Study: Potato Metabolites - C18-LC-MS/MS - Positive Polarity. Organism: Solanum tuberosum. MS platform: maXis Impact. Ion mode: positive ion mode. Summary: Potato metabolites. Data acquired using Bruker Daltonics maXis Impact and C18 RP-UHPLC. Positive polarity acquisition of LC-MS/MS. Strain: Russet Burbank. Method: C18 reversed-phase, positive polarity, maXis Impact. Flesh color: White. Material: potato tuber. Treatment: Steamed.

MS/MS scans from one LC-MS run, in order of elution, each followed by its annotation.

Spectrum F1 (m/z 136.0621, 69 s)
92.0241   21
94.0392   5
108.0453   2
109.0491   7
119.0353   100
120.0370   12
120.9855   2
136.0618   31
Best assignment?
The ion is C5H6N5+. May be an in-source fragment. Confidence 1.00.
Peak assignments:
  92.0241: C4H2N3+ (loss of CH4N2)
  94.0392: C4H4N3+ (loss of CH2N2)
  119.0353: C5H3N4+ (loss of NH3)
  136.0618: precursor

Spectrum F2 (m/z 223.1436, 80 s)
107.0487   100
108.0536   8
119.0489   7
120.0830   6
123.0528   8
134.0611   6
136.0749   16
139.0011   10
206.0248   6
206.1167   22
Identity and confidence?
The ion is C12H19N2O2+. Confidence 0.99.
Peak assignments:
  107.0487: C7H7O+
  119.0489: C8H7O+
  136.0749: C8H10NO+ (loss of C4H9NO)
  206.1167: C12H16NO2+ (loss of NH3)

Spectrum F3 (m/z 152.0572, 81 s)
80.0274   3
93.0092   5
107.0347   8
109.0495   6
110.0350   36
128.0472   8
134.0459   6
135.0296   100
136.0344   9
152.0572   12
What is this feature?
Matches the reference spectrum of guanine. Formula C5H5N5O, ion [M+H]+, structure Nc1nc(=O)c2[nH]cnc2[nH]1. (Imidazopyrimidines).
Peak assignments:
  110.0350: C4H4N3O+ (loss of CH2N2)
  134.0459: C5H4N5+ (loss of H2O)
  135.0296: C5H3N4O+ (loss of NH3)
  152.0572: precursor

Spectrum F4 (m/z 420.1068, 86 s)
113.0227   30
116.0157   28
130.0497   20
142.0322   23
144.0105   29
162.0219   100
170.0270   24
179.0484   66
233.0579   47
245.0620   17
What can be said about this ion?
Likely formula C15H21N3O9S ([M+H]+, ion C15H22N3O9S+). Class: Carboxylic acids and derivatives. Confidence 0.91.
Peak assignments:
  113.0227: C5H5O3+
  116.0157: C4H6NOS+
  130.0497: C5H8NO3+
  142.0322: C6H8NOS+
  144.0105: C5H6NO2S+
  162.0219: C5H8NO3S+
  170.0270: C7H8NO2S+
  233.0579: C8H13N2O4S+

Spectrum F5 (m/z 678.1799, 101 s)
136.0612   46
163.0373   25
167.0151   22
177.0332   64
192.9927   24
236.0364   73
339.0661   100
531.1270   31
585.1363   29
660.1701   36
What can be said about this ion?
Formula only (level 4): C24H29F2N7O14, [M+H]+.
Peak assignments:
  167.0151: C5H5F2O4+
  585.1363: C22H23F2N6O11+ (loss of C2H7NO3)
  660.1701: C24H28F2N7O13+ (loss of H2O)
